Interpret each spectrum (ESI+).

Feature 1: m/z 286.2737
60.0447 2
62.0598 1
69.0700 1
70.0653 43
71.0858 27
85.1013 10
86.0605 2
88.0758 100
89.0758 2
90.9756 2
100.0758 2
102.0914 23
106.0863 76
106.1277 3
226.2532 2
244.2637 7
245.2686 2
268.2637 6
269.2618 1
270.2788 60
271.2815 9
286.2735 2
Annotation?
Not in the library, but it fragments like Lauryldiethanolamine (CCCCCCCCCCCCN(CCO)CCO) offset by +12.0000 = +C. That gives C17H35NO2 ([M+H]+). Treat the relationship as a lead only. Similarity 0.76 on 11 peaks. RT 1037 s.

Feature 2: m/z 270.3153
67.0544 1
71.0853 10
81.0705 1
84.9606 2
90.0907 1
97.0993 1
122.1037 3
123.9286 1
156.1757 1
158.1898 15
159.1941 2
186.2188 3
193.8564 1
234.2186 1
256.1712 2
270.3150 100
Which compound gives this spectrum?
The ion is C18H40N+. Class: Organonitrogen compounds. Confidence 1.00. RT 1043 s.

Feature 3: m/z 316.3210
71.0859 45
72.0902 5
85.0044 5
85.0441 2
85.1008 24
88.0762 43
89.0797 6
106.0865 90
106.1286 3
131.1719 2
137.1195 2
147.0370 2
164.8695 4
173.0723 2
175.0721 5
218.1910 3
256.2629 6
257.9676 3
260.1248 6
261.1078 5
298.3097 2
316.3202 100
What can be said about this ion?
The ion is C19H42NO2+. Confidence 1.00. RT 1059 s.

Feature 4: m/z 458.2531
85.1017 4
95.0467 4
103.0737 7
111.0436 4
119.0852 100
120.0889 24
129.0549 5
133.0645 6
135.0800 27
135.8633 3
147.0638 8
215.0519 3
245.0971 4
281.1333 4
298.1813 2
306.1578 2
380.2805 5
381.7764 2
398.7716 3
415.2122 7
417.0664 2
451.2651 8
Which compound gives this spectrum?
C25H33N5NaO2+ fits the precursor and fragments; [M+Na]+ of C25H33N5O2. Structure not assigned. RT 1067 s.

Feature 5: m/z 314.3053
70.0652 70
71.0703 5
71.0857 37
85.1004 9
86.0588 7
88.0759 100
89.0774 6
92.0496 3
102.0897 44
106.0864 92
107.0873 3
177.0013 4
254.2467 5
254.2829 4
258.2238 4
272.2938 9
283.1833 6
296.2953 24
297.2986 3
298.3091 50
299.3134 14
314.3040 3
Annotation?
The ion is C19H40NO2+. Confidence 1.00. RT 1103 s.

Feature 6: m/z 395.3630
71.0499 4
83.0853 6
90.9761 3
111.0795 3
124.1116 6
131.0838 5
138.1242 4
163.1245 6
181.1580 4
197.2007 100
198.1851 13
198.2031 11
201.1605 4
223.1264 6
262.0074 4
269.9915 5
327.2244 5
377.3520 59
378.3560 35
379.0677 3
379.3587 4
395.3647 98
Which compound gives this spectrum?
The ion is C24H47N2O2+. Confidence 0.99. RT 1113 s.
Ranked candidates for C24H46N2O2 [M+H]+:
- 1,14-diazacyclohexacosane-2,15-dione, O=C1CCCCCCCCCCCNC(=O)CCCCCCCCCCCN1 0.21
- none of these 0.79

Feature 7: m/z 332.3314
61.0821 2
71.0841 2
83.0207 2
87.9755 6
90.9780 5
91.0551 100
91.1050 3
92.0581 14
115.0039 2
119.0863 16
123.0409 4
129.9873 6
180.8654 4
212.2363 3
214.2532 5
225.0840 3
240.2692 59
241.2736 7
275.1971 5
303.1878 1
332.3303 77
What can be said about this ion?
[M]+ of C23H42N: Benzyl-dimethyl-tetradecylammonium, CCCCCCCCCCCCCC[N+](C)(C)Cc1ccccc1, or an isomer much like it. Confidence 0.95. RT 1116 s.
Ranked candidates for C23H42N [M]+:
- Benzyl-dimethyl-tetradecylammonium, CCCCCCCCCCCCCC[N+](C)(C)Cc1ccccc1 0.95
- none of these 0.05

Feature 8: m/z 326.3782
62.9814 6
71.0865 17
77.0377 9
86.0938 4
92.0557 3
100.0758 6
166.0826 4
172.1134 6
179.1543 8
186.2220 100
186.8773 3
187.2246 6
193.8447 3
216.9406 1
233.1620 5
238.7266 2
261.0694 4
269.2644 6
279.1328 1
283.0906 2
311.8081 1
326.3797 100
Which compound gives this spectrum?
The ion is C22H48N+. Confidence 0.98. RT 1121 s.
Ranked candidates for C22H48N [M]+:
- Didecyl-dimethylammonium, CCCCCCCCCC[N+](C)(C)CCCCCCCCCC 0.30
- none of these 0.70

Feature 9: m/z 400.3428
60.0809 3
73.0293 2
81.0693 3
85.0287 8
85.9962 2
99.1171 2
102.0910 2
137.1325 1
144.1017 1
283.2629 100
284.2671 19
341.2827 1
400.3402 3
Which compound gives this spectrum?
The ion is C23H46NO4+. Confidence 0.97. RT 1133 s.

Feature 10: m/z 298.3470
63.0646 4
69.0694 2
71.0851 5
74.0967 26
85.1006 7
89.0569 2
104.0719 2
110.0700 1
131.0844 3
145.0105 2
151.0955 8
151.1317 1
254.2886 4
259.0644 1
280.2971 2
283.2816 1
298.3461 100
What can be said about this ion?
The ion is C20H44N+. Class: Organonitrogen compounds. Confidence 0.99. RT 1140 s.

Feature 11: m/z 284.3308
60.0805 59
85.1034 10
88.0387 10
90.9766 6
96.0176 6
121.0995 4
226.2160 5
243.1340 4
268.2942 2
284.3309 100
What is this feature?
The ion is C19H42N+. Class: Organonitrogen compounds. Confidence 0.99. RT 1143 s.

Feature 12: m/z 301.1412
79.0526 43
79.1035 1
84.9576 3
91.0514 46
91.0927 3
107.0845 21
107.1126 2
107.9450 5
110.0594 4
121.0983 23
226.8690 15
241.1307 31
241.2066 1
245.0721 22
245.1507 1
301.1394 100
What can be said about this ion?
The ion is C16H22NaO4+. Confidence 0.93. RT 1154 s.

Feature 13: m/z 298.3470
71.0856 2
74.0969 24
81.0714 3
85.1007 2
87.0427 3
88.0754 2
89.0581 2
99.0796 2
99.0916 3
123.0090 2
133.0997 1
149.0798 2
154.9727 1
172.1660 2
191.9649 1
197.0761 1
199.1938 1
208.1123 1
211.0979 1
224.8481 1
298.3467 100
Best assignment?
The ion is C20H44N+. Confidence 0.99. RT 1170 s.

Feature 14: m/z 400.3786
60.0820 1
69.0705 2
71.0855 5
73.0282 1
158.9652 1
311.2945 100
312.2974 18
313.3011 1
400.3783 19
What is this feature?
The ion is C24H50NO3+. Confidence 0.98. RT 1173 s.
Ranked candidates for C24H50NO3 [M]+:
- 2-hydroxyethyl-dimethyl-(2-octadecanoyloxyethyl)azanium, CCCCCCCCCCCCCCCCCC(=O)OCC[N+](C)(C)CCO 0.42
- none of these 0.58

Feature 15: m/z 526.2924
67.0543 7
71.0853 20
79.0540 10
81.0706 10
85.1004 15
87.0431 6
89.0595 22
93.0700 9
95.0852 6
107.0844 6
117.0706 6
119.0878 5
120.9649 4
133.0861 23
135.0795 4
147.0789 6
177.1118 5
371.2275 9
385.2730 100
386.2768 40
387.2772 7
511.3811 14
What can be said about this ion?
lysophosphatidylethanolamine; LPE 22:6; C27H44NO7P; [M+H]+. The chain is known only by its carbons and double bonds. RT 1178 s.

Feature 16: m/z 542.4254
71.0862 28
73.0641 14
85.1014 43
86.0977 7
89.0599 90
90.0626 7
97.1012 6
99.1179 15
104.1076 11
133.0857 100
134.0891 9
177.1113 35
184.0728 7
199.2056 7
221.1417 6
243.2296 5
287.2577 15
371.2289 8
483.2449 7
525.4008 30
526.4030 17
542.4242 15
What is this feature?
The ion is C27H60NO9+. Confidence 1.00. RT 1195 s.

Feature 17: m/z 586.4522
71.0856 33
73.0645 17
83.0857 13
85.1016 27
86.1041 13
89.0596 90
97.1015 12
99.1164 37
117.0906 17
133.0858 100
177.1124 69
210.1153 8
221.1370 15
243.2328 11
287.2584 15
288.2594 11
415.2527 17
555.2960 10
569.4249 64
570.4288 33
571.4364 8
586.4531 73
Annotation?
C29H64NO10+; most likely C29H60O10 as [M+NH4]+. No structure assigned. Confidence 0.92. RT 1195 s.
Ranked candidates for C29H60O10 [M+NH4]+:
- CCCCCCCCCCCOCCOCCOCCOCCOCCOCCOCCOCCOCCO 0.44
- none of these 0.56

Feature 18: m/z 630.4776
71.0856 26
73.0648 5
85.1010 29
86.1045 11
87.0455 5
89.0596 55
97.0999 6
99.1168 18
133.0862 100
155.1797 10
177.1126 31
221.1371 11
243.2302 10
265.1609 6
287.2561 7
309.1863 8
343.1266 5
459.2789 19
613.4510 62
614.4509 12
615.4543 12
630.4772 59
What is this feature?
C31H68NO11+; most likely C31H64O11 as [M+NH4]+. No structure assigned. Confidence 0.92. RT 1197 s.
Ranked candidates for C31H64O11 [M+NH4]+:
- CCCCCCCCCCCOCCOCCOCCOCCOCCOCCOCCOCCOCCOCCO 0.48
- none of these 0.52

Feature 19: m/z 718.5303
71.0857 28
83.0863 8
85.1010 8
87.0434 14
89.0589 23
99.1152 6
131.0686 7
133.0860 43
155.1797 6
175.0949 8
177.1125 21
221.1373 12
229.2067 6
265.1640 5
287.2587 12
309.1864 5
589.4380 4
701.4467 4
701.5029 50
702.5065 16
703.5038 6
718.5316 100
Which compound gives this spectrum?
C35H76NO13+; most likely C35H72O13 as [M+NH4]+. No structure assigned. Class: Organooxygen compounds. Confidence 0.94. RT 1200 s.
Ranked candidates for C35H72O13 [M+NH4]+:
- CCCCCCCCCCCOCCOCCOCCOCCOCCOCCOCCOCCOCCOCCOCCOCCO 0.43
- none of these 0.57

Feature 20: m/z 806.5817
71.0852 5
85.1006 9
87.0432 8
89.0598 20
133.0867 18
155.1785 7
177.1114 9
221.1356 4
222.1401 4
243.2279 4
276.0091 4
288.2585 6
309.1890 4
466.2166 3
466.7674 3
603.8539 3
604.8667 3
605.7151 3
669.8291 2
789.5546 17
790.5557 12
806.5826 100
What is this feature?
The ion is C39H84NO15+. Confidence 0.94. RT 1203 s.

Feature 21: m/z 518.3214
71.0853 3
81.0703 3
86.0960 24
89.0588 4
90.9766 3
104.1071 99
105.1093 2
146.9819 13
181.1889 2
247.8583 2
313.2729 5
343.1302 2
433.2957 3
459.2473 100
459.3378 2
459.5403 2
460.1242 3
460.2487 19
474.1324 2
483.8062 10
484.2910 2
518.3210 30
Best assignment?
LPC 16:0, C24H50NO7P, [M+Na]+ (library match). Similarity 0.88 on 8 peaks. RT 1220 s.

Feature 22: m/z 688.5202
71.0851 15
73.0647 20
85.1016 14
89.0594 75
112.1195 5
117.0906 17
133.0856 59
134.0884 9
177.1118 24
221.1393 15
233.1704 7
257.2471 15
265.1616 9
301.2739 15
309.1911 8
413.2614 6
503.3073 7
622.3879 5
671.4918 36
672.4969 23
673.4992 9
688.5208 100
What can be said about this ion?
C34H74NO12+; most likely C34H70O12 as [M+NH4]+. No structure assigned. Confidence 0.84. RT 1250 s.
Ranked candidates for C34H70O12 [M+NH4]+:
- CCCCCCCCCCCCOCCOCCOCCOCCOCCOCCOCCOCCOCCOCCOCCO 0.48
- none of these 0.52

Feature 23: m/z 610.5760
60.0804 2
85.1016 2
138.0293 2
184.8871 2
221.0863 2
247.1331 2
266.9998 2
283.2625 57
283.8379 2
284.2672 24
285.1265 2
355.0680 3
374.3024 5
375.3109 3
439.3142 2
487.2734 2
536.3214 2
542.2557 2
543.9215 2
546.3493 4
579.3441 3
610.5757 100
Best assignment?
The ion is C38H76NO4+. Confidence 0.90. RT 1271 s.

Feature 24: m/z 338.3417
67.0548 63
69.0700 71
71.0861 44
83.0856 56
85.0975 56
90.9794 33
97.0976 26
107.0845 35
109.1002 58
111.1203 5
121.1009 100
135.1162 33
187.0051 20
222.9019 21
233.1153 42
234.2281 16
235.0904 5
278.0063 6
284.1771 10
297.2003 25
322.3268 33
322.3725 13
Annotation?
The ion is C22H44NO+. Confidence 0.97. RT 1307 s.

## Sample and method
Species: Homo sapiens
MS platform: 6540 Q-TOF LC/MS
Treatment: unstimulated control
Material: MAIT cells (CD161+ TCR Va7.2+), intracellular extract
Time: 16 h
Title: Metabolomics Workbench ST001653 - GNPS Mucosal-Associated-Invariant-T (MAIT) cells stimulated with IL-12/IL-12, anti-CD3/CD28 or both for 16 hours
Accession: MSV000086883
